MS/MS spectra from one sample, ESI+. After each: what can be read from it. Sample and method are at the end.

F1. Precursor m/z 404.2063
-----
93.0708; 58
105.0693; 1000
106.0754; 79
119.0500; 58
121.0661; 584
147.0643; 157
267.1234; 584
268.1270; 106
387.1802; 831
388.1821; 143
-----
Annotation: Ion C22H30NO6+, likely [M+NH4]+ of C22H26O6; structure open. Estimated probability 0.97. Retention 289 s.
Ranked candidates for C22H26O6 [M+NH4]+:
  Cc1ccc(C2OC3COC(c4ccc(C)cc4)OC3C(C(O)CO)O2)cc1 (47%)
  Cc1cccc(C2OC3COC(c4cccc(C)c4)OC3C(C(O)CO)O2)c1 (6%)
  Cc1ccccc1C1OC2COC(c3ccccc3C)OC2C(C(O)CO)O1 (5%)
  Cc1ccc(C2OCC(C3OC(c4ccc(C)cc4)OC3C(O)CO)O2)cc1 (4%)
  not listed (38%)
Fragment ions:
  387.1802 C22H27O6+
  267.1234 C14H19O5+
  147.0643 C6H11O4+
  119.0500 C8H7O+
  105.0693 C8H9+
  93.0708 C7H9+

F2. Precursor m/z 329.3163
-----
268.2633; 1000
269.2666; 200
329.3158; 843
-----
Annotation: Ion C19H41N2O2+, likely [M+H]+ of C19H40N2O2; structure open. Estimated probability 0.96. Retention 317 s.
Ranked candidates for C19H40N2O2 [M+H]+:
  N,N-dimethyl-3-(tetradecanoylamino)propan-1-amine oxide, CCCCCCCCCCCCCC(=O)NCCC[N+](C)(C)[O-] (46%)
  not listed (54%)
Fragment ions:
  329.3158 precursor
  268.2633 C17H34NO+

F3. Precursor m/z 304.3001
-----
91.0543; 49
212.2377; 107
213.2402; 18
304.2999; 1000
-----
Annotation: Benzododecinium, CCCCCCCCCCCC[N+](C)(C)Cc1ccccc1 or a close isomer (C21H38N, [M]+). Likely class: Benzene and substituted derivatives. Estimated probability 0.97. Retention 338 s.
Ranked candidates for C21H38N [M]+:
  Benzododecinium, CCCCCCCCCCCC[N+](C)(C)Cc1ccccc1 (97%)
  not listed (3%)
Fragment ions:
  304.2999 precursor
  212.2377 C14H30N+
  91.0543 C7H7+

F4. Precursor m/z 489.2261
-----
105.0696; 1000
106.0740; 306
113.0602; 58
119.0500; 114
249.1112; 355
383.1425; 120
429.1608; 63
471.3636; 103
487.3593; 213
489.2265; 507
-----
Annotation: The ion is C30H33O6+. Another ion of the same compound would help confirm this. Estimated probability 0.91. Retention 412 s.
Fragment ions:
  489.2265 precursor
  249.1112 C14H17O4+
  119.0500 C8H7O+
  113.0602 C6H9O2+
  105.0696 C8H9+

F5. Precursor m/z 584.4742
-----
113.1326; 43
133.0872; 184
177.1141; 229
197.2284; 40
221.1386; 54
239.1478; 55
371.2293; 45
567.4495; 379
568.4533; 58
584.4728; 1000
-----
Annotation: The ion is C30H66NO9+. Likely class: Organooxygen compounds. Estimated probability 0.96. Retention 431 s.
Fragment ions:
  584.4728 precursor
  567.4495 C30H63O9+
  371.2293 C16H35O9+
  239.1478 C10H23O6+
  221.1386 C10H21O5+
  177.1141 C11H15NO+•
  113.1326 C8H17+

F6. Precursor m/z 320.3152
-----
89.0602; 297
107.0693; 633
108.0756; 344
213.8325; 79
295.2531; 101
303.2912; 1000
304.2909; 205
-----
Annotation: Ion C18H42NO3+, likely [M+NH4]+ of C18H38O3; structure open. Estimated probability 0.92. Retention 438 s.
Ranked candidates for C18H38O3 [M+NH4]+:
  2-(2-tetradecoxyethoxy)ethanol, CCCCCCCCCCCCCCOCCOCCO (48%)
  2-(2-tetradecan-7-yloxyethoxy)ethanol, CCCCCCCC(CCCCCC)OCCOCCO (4%)
  not listed (48%)
Fragment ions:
  303.2912 C18H39O3+
  107.0693 C4H11O3+

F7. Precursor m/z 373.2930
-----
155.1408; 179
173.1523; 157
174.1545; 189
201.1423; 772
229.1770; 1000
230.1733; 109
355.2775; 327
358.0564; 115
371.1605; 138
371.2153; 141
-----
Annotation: No confident match or formula. Retention 447 s.

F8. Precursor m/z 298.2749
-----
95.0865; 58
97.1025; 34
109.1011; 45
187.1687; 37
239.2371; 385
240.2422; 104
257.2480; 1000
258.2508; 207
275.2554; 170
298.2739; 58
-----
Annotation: The ion is C18H36NO2+. Estimated probability 0.95. Retention 452 s.
Fragment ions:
  298.2739 precursor
  257.2480 C16H33O2+
  239.2371 C16H31O+
  109.1011 C8H13+
  95.0865 C7H11+

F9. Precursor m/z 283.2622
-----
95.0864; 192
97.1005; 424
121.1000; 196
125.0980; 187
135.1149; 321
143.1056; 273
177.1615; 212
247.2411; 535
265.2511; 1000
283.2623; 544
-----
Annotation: The ion is C18H35O2+. Likely class: Fatty Acyls. Estimated probability 1.00. Retention 457 s.
Fragment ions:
  283.2623 precursor
  265.2511 C18H33O+
  247.2411 C18H31+
  143.1056 C8H15O2+
  121.1000 C9H13+
  97.1005 C7H13+
  95.0864 C7H11+

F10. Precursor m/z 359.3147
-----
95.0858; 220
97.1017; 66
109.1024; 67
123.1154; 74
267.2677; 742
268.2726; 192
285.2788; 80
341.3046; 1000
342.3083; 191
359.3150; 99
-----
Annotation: The ion is C21H43O4+. Estimated probability 1.00. Retention 463 s.
Fragment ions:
  359.3150 precursor
  341.3046 C21H41O3+
  285.2788 C18H37O2+
  267.2677 C18H35O+
  97.1017 C7H13+
  95.0858 C7H11+

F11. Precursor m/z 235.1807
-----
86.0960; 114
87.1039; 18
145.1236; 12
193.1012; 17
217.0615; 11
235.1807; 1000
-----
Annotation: Ion C14H23N2O+, likely [M+H]+ of C14H22N2O; structure open. Estimated probability 0.92. Retention 514 s.
Fragment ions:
  235.1807 precursor
  86.0960 C5H12N+

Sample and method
Source: Homo sapiens
Acquired on: maXis
Preparation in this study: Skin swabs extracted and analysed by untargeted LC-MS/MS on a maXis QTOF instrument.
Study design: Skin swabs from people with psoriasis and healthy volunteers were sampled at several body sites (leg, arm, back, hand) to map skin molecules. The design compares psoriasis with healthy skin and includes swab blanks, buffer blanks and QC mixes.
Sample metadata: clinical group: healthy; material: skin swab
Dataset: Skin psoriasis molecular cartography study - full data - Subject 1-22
Keywords: Skin, Psoriasis
Accession: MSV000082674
